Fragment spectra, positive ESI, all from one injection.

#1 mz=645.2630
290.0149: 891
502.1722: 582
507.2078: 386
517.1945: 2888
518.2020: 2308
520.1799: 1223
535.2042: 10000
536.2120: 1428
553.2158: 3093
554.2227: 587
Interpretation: Not annotated. Retention 7.8 min.

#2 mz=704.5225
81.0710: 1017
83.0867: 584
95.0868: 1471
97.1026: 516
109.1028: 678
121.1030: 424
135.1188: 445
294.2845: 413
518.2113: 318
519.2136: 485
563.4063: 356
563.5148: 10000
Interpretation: Ion formula C38H75NO8P+; adduct and structure open. Likely class: Glycerophospholipids. Estimated probability 0.91. Retention 7.7 min.
Peak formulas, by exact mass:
563.5148: C33H72O4P+

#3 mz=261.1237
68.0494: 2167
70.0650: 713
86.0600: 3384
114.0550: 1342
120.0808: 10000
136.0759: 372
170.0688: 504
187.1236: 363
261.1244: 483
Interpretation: Likely formula C14H16N2O3 ([M+H]+, ion C14H17N2O3+). Likely class: Carboxylic acids and derivatives. Estimated probability 0.92. Retention 8.2 min.
Peak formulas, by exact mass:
68.0494: C4H6N+
70.0650: C4H8N+
86.0600: C4H8NO+
114.0550: C5H8NO2+
120.0808: C8H10N+
261.1244: precursor
Structure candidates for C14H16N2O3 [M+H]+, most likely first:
cyclo(Phe-4-Hyp), O=C1C(Cc2ccccc2)N=C(O)C2CC(O)CN12 (0.30)
cyclo(tyrosyl-prolyl), O=C1NC(Cc2ccc(O)cc2)C(=O)N2CCCC12 (0.27)
cyclo(-L-Phe-D-6-Hyp), O=C1C(Cc2ccccc2)N=C(O)C2(O)CCCN12 (0.09)
O=C1NC(Cc2ccccc2)C(=O)N2CCC(O)C12 (0.03)
other (0.31)

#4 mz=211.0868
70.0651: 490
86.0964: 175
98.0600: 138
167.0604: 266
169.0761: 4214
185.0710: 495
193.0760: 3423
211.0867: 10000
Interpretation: [M+H]+ of 1-acetyl beta carboline (C13H10N2O); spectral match. c12[nH]c3ccccc3c1ccnc2C(C)=O. Class: Alkaloids and derivatives / Harmala alkaloids. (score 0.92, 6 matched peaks). Retention 7.8 min.
Peak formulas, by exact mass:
167.0604: C11H7N2+ loss of C2H4O
169.0761: C11H9N2+ loss of C2H2O
185.0710: C11H9N2O+ loss of C2H2
193.0760: C13H9N2+ loss of H2O
211.0867: precursor

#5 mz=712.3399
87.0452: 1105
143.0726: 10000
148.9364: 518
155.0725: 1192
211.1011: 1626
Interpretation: Not annotated. Retention 7.8 min.

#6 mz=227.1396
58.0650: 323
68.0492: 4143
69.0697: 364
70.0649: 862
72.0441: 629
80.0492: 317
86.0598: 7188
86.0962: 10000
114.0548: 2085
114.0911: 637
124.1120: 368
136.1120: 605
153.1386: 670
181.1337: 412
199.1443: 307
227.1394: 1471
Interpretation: Tentative: cyclo(L-Leu-L-4-Hyp) (C11H18N2O3, [M+H]+), CC(C)CC1NC(=O)C2CC(O)CN2C1=O, or a close isomer. Class: Organic acids and derivatives > Carboxylic acids and derivatives. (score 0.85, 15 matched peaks). Retention 8.1 min.
Peak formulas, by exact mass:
58.0650: C3H8N+
68.0492: C4H6N+
69.0697: C5H9+
70.0649: C4H8N+
72.0441: C3H6NO+
80.0492: C5H6N+
86.0598: C4H8NO+
86.0962: C5H12N+
114.0548: C5H8NO2+
114.0911: C6H12NO+
124.1120: C8H14N+
136.1120: C9H14N+ loss of C2H5NO3
153.1386: C9H17N2+ loss of C2H2O3
181.1337: C10H17N2O+ loss of CH2O2
199.1443: C10H19N2O2+ loss of CO
227.1394: precursor

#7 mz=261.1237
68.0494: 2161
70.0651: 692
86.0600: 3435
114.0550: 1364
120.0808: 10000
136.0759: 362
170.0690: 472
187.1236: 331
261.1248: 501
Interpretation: Likely formula C14H16N2O3 ([M+H]+, ion C14H17N2O3+). Likely class: Carboxylic acids and derivatives. Estimated probability 0.92. Retention 7.8 min.
Peak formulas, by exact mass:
68.0494: C4H6N+
70.0651: C4H8N+
86.0600: C4H8NO+
114.0550: C5H8NO2+
120.0808: C8H10N+
261.1248: precursor
Structure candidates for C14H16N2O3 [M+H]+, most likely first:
cyclo(Phe-4-Hyp), O=C1C(Cc2ccccc2)N=C(O)C2CC(O)CN12 (0.30)
cyclo(tyrosyl-prolyl), O=C1NC(Cc2ccc(O)cc2)C(=O)N2CCCC12 (0.27)
cyclo(-L-Phe-D-6-Hyp), O=C1C(Cc2ccccc2)N=C(O)C2(O)CCCN12 (0.09)
O=C1NC(Cc2ccccc2)C(=O)N2CCC(O)C12 (0.03)
other (0.31)

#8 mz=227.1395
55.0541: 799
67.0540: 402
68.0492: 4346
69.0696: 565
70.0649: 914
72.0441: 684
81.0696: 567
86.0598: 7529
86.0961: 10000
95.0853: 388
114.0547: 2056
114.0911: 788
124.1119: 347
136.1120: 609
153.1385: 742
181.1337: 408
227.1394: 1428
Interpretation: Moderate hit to cyclo(L-Leu-L-4-Hyp), N12CC(O)CC1C(=O)NC(CC(C)C)C2=O; C11H18N2O3 as [M+H]+. The formula is firmer than the structure. Compound class: Organic acids and derivatives / Carboxylic acids and derivatives. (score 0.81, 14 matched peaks). Retention 8.6 min.
Peak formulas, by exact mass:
67.0540: C5H7+
68.0492: C4H6N+
69.0696: C5H9+
70.0649: C4H8N+
72.0441: C3H6NO+
81.0696: C6H9+
86.0598: C4H8NO+
86.0961: C5H12N+
114.0547: C5H8NO2+
114.0911: C6H12NO+
124.1119: C8H14N+
136.1120: C9H14N+ loss of C2H5NO3
153.1385: C9H17N2+ loss of C2H2O3
181.1337: C10H17N2O+ loss of CH2O2
227.1394: precursor

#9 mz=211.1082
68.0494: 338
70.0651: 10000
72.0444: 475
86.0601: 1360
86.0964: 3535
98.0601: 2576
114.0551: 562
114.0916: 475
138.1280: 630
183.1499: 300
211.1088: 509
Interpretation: Likely formula C10H14N2O3 ([M+H]+, ion C10H15N2O3+). Likely class: Carboxylic acids and derivatives. Estimated probability 0.98. Retention 8.2 min.
Peak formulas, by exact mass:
70.0651: C4H8N+
72.0444: C3H6NO+
86.0601: C4H8NO+
86.0964: C5H12N+
98.0601: C5H8NO+
114.0551: C5H8NO2+ loss of C5H7NO
114.0916: C6H12NO+ loss of C4H3NO2
211.1088: precursor
Structure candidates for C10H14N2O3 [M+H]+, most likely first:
Cyclic-Pro-hyp, O=C1C2CC(O)CN2C(=O)C2CCCN12 (0.35)
other (0.65)

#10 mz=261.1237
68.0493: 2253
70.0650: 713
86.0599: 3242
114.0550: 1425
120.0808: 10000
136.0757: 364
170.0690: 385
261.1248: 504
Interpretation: Likely formula C14H16N2O3 ([M+H]+, ion C14H17N2O3+). Likely class: Carboxylic acids and derivatives. Estimated probability 0.92. Retention 8.4 min.
Peak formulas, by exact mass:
68.0493: C4H6N+
70.0650: C4H8N+
86.0599: C4H8NO+
114.0550: C5H8NO2+
120.0808: C8H10N+
261.1248: precursor
Structure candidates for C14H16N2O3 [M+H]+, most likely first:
cyclo(Phe-4-Hyp), O=C1C(Cc2ccccc2)N=C(O)C2CC(O)CN12 (0.30)
cyclo(tyrosyl-prolyl), O=C1NC(Cc2ccc(O)cc2)C(=O)N2CCCC12 (0.27)
cyclo(-L-Phe-D-6-Hyp), O=C1C(Cc2ccccc2)N=C(O)C2(O)CCCN12 (0.09)
O=C1NC(Cc2ccccc2)C(=O)N2CCC(O)C12 (0.03)
other (0.31)

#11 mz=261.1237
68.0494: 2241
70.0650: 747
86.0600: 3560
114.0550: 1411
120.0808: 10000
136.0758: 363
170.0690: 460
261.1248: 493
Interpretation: Likely formula C14H16N2O3 ([M+H]+, ion C14H17N2O3+). Likely class: Carboxylic acids and derivatives. Estimated probability 0.92. Retention 8.3 min.
Peak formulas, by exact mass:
68.0494: C4H6N+
70.0650: C4H8N+
86.0600: C4H8NO+
114.0550: C5H8NO2+
120.0808: C8H10N+
261.1248: precursor
Structure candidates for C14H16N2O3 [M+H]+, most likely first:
cyclo(Phe-4-Hyp), O=C1C(Cc2ccccc2)N=C(O)C2CC(O)CN12 (0.30)
cyclo(tyrosyl-prolyl), O=C1NC(Cc2ccc(O)cc2)C(=O)N2CCCC12 (0.27)
cyclo(-L-Phe-D-6-Hyp), O=C1C(Cc2ccccc2)N=C(O)C2(O)CCCN12 (0.09)
O=C1NC(Cc2ccccc2)C(=O)N2CCC(O)C12 (0.03)
other (0.31)

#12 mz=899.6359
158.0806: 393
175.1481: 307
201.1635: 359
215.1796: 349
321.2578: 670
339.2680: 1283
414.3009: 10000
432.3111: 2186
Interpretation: Ion formula C52H87N2O10+; adduct and structure open. Likely class: Steroids and steroid derivatives. Estimated probability 1.00. Retention 8.6 min.
Peak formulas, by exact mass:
321.2578: C24H33+
339.2680: C24H35O+
414.3009: C26H40NO3+
432.3111: C26H42NO4+
Structure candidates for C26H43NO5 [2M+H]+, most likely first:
glycodeoxycholic acid, CC(CCC(=O)NCC(=O)O)C1CCC2C3CCC4CC(O)CCC4(C)C3CC(O)C12C (0.30)
Glycoursodeoxycholic acid, CC(CCC(=O)NCC(=O)O)C1CCC2C3C(O)CC4CC(O)CCC4(C)C3CCC12C (0.29)
Glycohyodeoxycholic acid, CC(CCC(=O)NCC(=O)O)C1CCC2C3CC(O)C4CC(O)CCC4(C)C3CCC12C (0.04)
other (0.37)

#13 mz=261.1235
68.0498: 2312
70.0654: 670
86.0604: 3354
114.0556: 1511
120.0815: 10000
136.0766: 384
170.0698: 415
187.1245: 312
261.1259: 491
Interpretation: Likely formula C14H16N2O3 ([M+H]+, ion C14H17N2O3+). Likely class: Carboxylic acids and derivatives. Estimated probability 0.92. Retention 8.6 min.
Peak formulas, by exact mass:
68.0498: C4H6N+
70.0654: C4H8N+
86.0604: C4H8NO+
114.0556: C5H8NO2+
120.0815: C8H10N+
261.1259: precursor
Structure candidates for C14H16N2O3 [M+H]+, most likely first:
cyclo(Phe-4-Hyp), O=C1C(Cc2ccccc2)N=C(O)C2CC(O)CN12 (0.30)
cyclo(tyrosyl-prolyl), O=C1NC(Cc2ccc(O)cc2)C(=O)N2CCCC12 (0.27)
cyclo(-L-Phe-D-6-Hyp), O=C1C(Cc2ccccc2)N=C(O)C2(O)CCCN12 (0.09)
O=C1NC(Cc2ccccc2)C(=O)N2CCC(O)C12 (0.03)
other (0.31)

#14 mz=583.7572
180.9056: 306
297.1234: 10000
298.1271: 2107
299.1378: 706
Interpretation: Unknown. Retention 8.2 min.

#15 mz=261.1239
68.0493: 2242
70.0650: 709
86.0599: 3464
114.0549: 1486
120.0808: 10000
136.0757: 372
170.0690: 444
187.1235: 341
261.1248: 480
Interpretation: Likely formula C14H16N2O3 ([M+H]+, ion C14H17N2O3+). Likely class: Carboxylic acids and derivatives. Estimated probability 0.92. Retention 8.1 min.
Peak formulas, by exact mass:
68.0493: C4H6N+
70.0650: C4H8N+
86.0599: C4H8NO+
114.0549: C5H8NO2+
120.0808: C8H10N+
261.1248: precursor
Structure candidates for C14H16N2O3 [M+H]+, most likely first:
cyclo(Phe-4-Hyp), O=C1C(Cc2ccccc2)N=C(O)C2CC(O)CN12 (0.30)
cyclo(tyrosyl-prolyl), O=C1NC(Cc2ccc(O)cc2)C(=O)N2CCCC12 (0.27)
cyclo(-L-Phe-D-6-Hyp), O=C1C(Cc2ccccc2)N=C(O)C2(O)CCCN12 (0.09)
O=C1NC(Cc2ccccc2)C(=O)N2CCC(O)C12 (0.03)
other (0.31)

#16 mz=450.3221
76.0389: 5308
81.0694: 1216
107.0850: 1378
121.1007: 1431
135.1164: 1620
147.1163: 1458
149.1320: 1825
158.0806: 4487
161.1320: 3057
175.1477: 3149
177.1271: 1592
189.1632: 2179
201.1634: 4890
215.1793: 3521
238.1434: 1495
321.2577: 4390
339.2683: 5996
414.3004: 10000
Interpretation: Neutral formula C26H43NO5 ([M+H]+); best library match Glycoursodeoxycholic acid, SMILES C12(C)CCC3C(C(O)CC4CC(O)CCC43C)C1CCC2C(C)CCC(=O)NCC(=O)O. Regioisomers cannot be ruled out by MS2. Compound class: Steroids and steroid derivatives. Retention 8.6 min.
Peak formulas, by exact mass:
76.0389: C2H6NO2+
81.0694: C6H9+
107.0850: C8H11+
121.1007: C9H13+
135.1164: C10H15+
147.1163: C11H15+
149.1320: C11H17+
158.0806: C7H12NO3+ (piece *C(C)CCC(=O)NCC(=O)O)
161.1320: C12H17+
175.1477: C13H19+
177.1271: C12H17O+
189.1632: C14H21+
201.1634: C15H21+
215.1793: C16H23+
238.1434: C13H20NO3+
321.2577: C24H33+
339.2683: C24H35O+
414.3004: C26H40NO3+ loss of 2 H2O

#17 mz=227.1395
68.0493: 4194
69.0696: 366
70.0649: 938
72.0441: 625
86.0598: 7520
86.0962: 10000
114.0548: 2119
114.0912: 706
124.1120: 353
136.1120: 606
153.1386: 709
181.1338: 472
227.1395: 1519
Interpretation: C11H18N2O3, [M+H]+: cyclo(L-Leu-L-4-Hyp) or an isomer (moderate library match). CC(C)CC1NC(=O)C2CC(O)CN2C1=O. Belongs to Carboxylic acids and derivatives. Retention 8.2 min.
Peak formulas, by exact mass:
68.0493: C4H6N+
69.0696: C5H9+
70.0649: C4H8N+
72.0441: C3H6NO+
86.0598: C4H8NO+
86.0962: C5H12N+
114.0548: C5H8NO2+
114.0912: C6H12NO+
124.1120: C8H14N+
136.1120: C9H14N+ loss of C2H5NO3
153.1386: C9H17N2+ loss of C2H2O3
181.1338: C10H17N2O+ loss of CH2O2
227.1395: precursor

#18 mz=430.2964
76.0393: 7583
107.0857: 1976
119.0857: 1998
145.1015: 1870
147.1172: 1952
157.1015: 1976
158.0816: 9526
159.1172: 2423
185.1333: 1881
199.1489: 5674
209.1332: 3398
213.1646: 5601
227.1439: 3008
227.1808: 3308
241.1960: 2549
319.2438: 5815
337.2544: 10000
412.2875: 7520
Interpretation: C26H43NO6, seen as [M+H-2H2O]+. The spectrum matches glycocholic acid, CC(CCC(=O)NCC(=O)O)C1CCC2C3C(O)CC4CC(O)CCC4(C)C3CC(O)C12C (MSI level 2). Compound class: Steroids and steroid derivatives. Retention 8.5 min.
Peak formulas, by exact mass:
76.0393: C2H6NO2+
107.0857: C8H11+
119.0857: C9H11+
145.1015: C11H13+
147.1172: C11H15+
157.1015: C12H13+
158.0816: C7H12NO3+ (piece *C(C)CCC(=O)NCC(=O)O)
159.1172: C12H15+
185.1333: C14H17+
199.1489: C15H19+
209.1332: C16H17+
213.1646: C16H21+
227.1439: C16H19O+
241.1960: C18H25+

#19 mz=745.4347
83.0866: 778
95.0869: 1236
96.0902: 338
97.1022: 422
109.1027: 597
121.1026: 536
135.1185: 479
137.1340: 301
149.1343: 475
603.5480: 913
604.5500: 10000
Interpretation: Unassigned. Retention 7.9 min.

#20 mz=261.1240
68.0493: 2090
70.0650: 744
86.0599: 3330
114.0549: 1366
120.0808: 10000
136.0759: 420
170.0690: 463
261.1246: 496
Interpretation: Likely formula C14H16N2O3 ([M+H]+, ion C14H17N2O3+). Likely class: Carboxylic acids and derivatives. Estimated probability 0.93. Retention 8.2 min.
Peak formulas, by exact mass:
68.0493: C4H6N+
70.0650: C4H8N+
86.0599: C4H8NO+
114.0549: C5H8NO2+
120.0808: C8H10N+
136.0759: C8H10NO+
261.1246: precursor
Structure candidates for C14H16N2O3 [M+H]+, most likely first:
cyclo(Phe-4-Hyp), O=C1C(Cc2ccccc2)N=C(O)C2CC(O)CN12 (0.30)
cyclo(tyrosyl-prolyl), O=C1NC(Cc2ccc(O)cc2)C(=O)N2CCCC12 (0.27)
cyclo(-L-Phe-D-6-Hyp), O=C1C(Cc2ccccc2)N=C(O)C2(O)CCCN12 (0.09)
O=C1NC(Cc2ccccc2)C(=O)N2CCC(O)C12 (0.03)
other (0.31)

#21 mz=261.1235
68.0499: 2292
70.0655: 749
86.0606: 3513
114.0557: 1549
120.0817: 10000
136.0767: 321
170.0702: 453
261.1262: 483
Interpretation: Likely formula C14H16N2O3 ([M+H]+, ion C14H17N2O3+). Likely class: Carboxylic acids and derivatives. Estimated probability 0.93. Retention 8.0 min.
Peak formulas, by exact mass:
68.0499: C4H6N+
70.0655: C4H8N+
86.0606: C4H8NO+
114.0557: C5H8NO2+
120.0817: C8H10N+
261.1262: precursor
Structure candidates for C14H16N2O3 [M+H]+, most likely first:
cyclo(Phe-4-Hyp), O=C1C(Cc2ccccc2)N=C(O)C2CC(O)CN12 (0.30)
cyclo(tyrosyl-prolyl), O=C1NC(Cc2ccc(O)cc2)C(=O)N2CCCC12 (0.27)
cyclo(-L-Phe-D-6-Hyp), O=C1C(Cc2ccccc2)N=C(O)C2(O)CCCN12 (0.09)
O=C1NC(Cc2ccccc2)C(=O)N2CCC(O)C12 (0.03)
other (0.31)

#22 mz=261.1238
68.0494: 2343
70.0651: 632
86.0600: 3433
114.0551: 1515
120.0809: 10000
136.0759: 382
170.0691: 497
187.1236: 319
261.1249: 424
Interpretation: Likely formula C14H16N2O3 ([M+H]+, ion C14H17N2O3+). Likely class: Carboxylic acids and derivatives. Estimated probability 0.92. Retention 7.9 min.
Peak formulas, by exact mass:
68.0494: C4H6N+
70.0651: C4H8N+
86.0600: C4H8NO+
114.0551: C5H8NO2+
120.0809: C8H10N+
261.1249: precursor
Structure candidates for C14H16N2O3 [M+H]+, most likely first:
cyclo(Phe-4-Hyp), O=C1C(Cc2ccccc2)N=C(O)C2CC(O)CN12 (0.30)
cyclo(tyrosyl-prolyl), O=C1NC(Cc2ccc(O)cc2)C(=O)N2CCCC12 (0.27)
cyclo(-L-Phe-D-6-Hyp), O=C1C(Cc2ccccc2)N=C(O)C2(O)CCCN12 (0.09)
O=C1NC(Cc2ccccc2)C(=O)N2CCC(O)C12 (0.03)
other (0.31)

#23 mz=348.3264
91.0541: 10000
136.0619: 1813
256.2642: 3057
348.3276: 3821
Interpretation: Ion formula C23H42NO+; adduct and structure open. Likely class: Benzene and substituted derivatives. Estimated probability 1.00. Retention 8.1 min.
Peak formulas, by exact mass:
91.0541: C7H7+
256.2642: C16H34NO+ loss of C7H8
348.3276: precursor

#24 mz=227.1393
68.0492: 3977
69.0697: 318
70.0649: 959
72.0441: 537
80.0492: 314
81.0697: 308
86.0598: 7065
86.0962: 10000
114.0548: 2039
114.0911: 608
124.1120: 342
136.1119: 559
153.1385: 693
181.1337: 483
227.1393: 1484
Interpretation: Tentative: cyclo(L-Leu-L-4-Hyp) (C11H18N2O3, [M+H]+), CC(C)CC1NC(=O)C2CC(O)CN2C1=O, or a close isomer. Compound class: Organic acids and derivatives / Carboxylic acids and derivatives. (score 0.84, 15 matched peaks). Retention 7.7 min.
Peak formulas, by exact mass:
68.0492: C4H6N+
69.0697: C5H9+
70.0649: C4H8N+
72.0441: C3H6NO+
80.0492: C5H6N+
81.0697: C6H9+
86.0598: C4H8NO+
86.0962: C5H12N+
114.0548: C5H8NO2+
114.0911: C6H12NO+
124.1120: C8H14N+
136.1119: C9H14N+ loss of C2H5NO3
153.1385: C9H17N2+ loss of C2H2O3
181.1337: C10H17N2O+ loss of CH2O2
227.1393: precursor

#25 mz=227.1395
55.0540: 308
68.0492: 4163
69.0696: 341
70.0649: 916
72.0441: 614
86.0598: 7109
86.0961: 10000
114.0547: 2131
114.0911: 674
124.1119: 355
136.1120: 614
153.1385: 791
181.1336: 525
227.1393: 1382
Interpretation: C11H18N2O3, [M+H]+: cyclo(L-Leu-L-4-Hyp) or an isomer (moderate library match). CC(C)CC1NC(=O)C2CC(O)CN2C1=O. Class: Organic acids and derivatives > Carboxylic acids and derivatives. Retention 7.9 min.
Peak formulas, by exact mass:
68.0492: C4H6N+
69.0696: C5H9+
70.0649: C4H8N+
72.0441: C3H6NO+
86.0598: C4H8NO+
86.0961: C5H12N+
114.0547: C5H8NO2+
114.0911: C6H12NO+
124.1119: C8H14N+
136.1120: C9H14N+ loss of C2H5NO3
153.1385: C9H17N2+ loss of C2H2O3
181.1336: C10H17N2O+ loss of CH2O2
227.1393: precursor

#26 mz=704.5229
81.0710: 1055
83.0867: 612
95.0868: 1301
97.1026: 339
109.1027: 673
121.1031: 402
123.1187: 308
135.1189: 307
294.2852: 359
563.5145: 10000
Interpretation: Ion formula C38H75NO8P+; adduct and structure open. Likely class: Glycerophospholipids. Estimated probability 0.91. Retention 8.4 min.
Peak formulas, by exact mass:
563.5145: C33H72O4P+

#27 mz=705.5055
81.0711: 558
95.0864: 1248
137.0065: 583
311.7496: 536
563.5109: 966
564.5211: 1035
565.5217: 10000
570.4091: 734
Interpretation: No annotation. Retention 8.4 min.

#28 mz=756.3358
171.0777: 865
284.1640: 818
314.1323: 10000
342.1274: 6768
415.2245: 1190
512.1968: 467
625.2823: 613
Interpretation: Unassigned. Retention 8.3 min.

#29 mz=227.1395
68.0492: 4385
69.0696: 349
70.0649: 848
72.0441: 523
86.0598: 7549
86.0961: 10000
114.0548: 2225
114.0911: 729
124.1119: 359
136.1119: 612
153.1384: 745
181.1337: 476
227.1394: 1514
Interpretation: Formula C11H18N2O3, ion [M+H]+. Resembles cyclo(L-Leu-L-4-Hyp) (CC(C)CC1NC(=O)C2CC(O)CN2C1=O) but not peak for peak; possibly an isomer. (Organic acids and derivatives > Carboxylic acids and derivatives). Retention 8.3 min.
Peak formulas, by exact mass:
68.0492: C4H6N+
69.0696: C5H9+
70.0649: C4H8N+
72.0441: C3H6NO+
86.0598: C4H8NO+
86.0961: C5H12N+
114.0548: C5H8NO2+
114.0911: C6H12NO+
124.1119: C8H14N+
136.1119: C9H14N+ loss of C2H5NO3
153.1384: C9H17N2+ loss of C2H2O3
181.1337: C10H17N2O+ loss of CH2O2
227.1394: precursor

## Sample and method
Species: Burkholderia
MS platform: Orbitrap ID-X
Method: Orbitrap ID-X LC-MS/MS
Medium: 2S4G
Extract: methanol pellet extraction
Project: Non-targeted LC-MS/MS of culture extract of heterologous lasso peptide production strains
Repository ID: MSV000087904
